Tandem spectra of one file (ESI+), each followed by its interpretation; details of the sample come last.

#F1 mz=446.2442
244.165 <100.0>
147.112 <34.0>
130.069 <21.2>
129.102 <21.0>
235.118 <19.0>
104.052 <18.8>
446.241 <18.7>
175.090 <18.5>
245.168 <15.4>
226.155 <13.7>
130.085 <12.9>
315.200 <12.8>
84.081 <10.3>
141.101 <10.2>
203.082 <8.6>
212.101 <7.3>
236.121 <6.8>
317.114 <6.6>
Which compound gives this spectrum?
C19H36N5O5S+; most likely C19H35N5O5S as [M+H]+. No structure assigned. Likely class: Polypeptides. tR 0.5 min.
Assigned peaks: 446.241 C19H36N5O5S+ precursor; 317.114 C13H21N2O5S+; 244.165 C11H22N3O3+; 235.118 C11H15N4O2+; 212.101 C9H14N3O3+; 203.082 C11H11N2O2+; 175.090 C7H15N2OS+; 147.112 C6H15N2O2+; 141.101 C7H13N2O+; 130.085 C6H12NO2+; 130.069 C6H12NS+; 129.102 C6H13N2O+; 104.052 C4H10NS+; 84.081 C5H10N+
Structure candidates for C19H35N5O5S [M+H]+, most likely first: 0.21 CSCCC(N)C(=O)NC(C)C(=O)N1CCCC1C(=O)NC(CCCCN)C(=O)O (in silico); 0.79 not listed

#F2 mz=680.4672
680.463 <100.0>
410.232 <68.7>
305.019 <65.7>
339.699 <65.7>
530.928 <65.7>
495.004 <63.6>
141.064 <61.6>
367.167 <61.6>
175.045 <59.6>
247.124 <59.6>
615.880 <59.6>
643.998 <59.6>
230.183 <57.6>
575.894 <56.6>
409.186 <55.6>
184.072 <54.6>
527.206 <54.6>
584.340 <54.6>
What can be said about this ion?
Lipid: PC O-30:6 (C38H66NO7P, [M+H]+). tR 5.9 min.
Assigned peaks: 680.463 C38H67NO7P+ precursor; 410.232 C18H37NO7P+; 184.072 C5H15NO4P+

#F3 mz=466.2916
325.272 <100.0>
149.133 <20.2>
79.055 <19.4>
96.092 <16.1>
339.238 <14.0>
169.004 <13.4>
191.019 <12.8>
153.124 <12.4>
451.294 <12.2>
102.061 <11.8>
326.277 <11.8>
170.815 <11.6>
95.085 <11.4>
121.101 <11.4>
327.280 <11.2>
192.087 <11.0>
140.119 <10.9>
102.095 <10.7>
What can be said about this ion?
lysophosphatidylethanolamine; LPE 17:1; C22H44NO7P; [M+H]+. tR 6.5 min.
Assigned peaks: 325.272 C20H37O3+; 169.004 C7H6O3P+; 121.101 C9H13+; 95.085 C7H11+; 79.055 C6H7+

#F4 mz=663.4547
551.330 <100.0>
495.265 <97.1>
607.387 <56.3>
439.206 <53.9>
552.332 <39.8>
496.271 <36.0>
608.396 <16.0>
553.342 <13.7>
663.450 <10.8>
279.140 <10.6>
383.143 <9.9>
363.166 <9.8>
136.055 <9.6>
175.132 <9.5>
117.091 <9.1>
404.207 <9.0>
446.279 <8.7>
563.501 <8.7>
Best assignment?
Tentative: Tris(2,4-di-tert-butylphenyl)phosphate (C42H63O4P, [M+H]+), CC(C)(C)c1ccc(OP(=O)(Oc2ccc(C(C)(C)C)cc2C(C)(C)C)Oc2ccc(C(C)(C)C)cc2C(C)(C)C)c(C(C)(C)C)c1, or a close isomer. tR 8.9 min.
Assigned peaks: 607.387 C38H56O4P+ (C4H8 lost); 551.330 C34H48O4P+; 495.265 C30H40O4P+

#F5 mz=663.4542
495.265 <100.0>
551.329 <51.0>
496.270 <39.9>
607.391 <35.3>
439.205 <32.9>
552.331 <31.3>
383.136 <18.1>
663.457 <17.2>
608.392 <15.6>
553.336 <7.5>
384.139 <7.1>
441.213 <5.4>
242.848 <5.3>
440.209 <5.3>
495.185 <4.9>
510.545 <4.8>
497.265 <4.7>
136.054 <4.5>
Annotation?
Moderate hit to Tris(2,4-di-tert-butylphenyl)phosphate, CC(C)(C)c1ccc(OP(=O)(Oc2ccc(C(C)(C)C)cc2C(C)(C)C)Oc2ccc(C(C)(C)C)cc2C(C)(C)C)c(C(C)(C)C)c1; C42H63O4P as [M+H]+. The formula is firmer than the structure. Belongs to Organic acids and derivatives > Organic phosphoric acids and derivatives. tR 9.5 min.
Assigned peaks: 663.457 C42H64O4P+ precursor; 607.391 C38H56O4P+ (C4H8 lost); 551.329 C34H48O4P+; 495.265 C30H40O4P+; 439.205 C26H32O4P+

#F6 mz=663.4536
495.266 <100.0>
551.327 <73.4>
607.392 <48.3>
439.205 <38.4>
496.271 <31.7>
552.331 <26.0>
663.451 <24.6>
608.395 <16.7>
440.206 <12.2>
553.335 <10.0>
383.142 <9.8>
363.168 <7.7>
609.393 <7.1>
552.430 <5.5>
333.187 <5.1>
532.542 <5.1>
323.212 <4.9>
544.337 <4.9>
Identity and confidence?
Tentative: Tris(2,4-di-tert-butylphenyl)phosphate (C42H63O4P, [M+H]+), CC(C)(C)c1ccc(OP(=O)(Oc2ccc(C(C)(C)C)cc2C(C)(C)C)Oc2ccc(C(C)(C)C)cc2C(C)(C)C)c(C(C)(C)C)c1, or a close isomer. (Organic phosphoric acids and derivatives). tR 9.5 min.
Assigned peaks: 663.451 C42H64O4P+ precursor; 607.392 C38H56O4P+ (C4H8 lost); 551.327 C34H48O4P+; 495.266 C30H40O4P+; 439.205 C26H32O4P+; 383.142 C22H24O4P+

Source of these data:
Sample origin: Staphylococcus aureus
MS platform: maXis
Preparation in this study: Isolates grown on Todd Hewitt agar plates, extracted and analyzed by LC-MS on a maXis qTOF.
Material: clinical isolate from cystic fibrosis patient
Medium: Todd Hewitt agar
Dataset: CF Strains Todd Hewitt Agar
Keywords: Cystic fibrosis, bacterial isolates
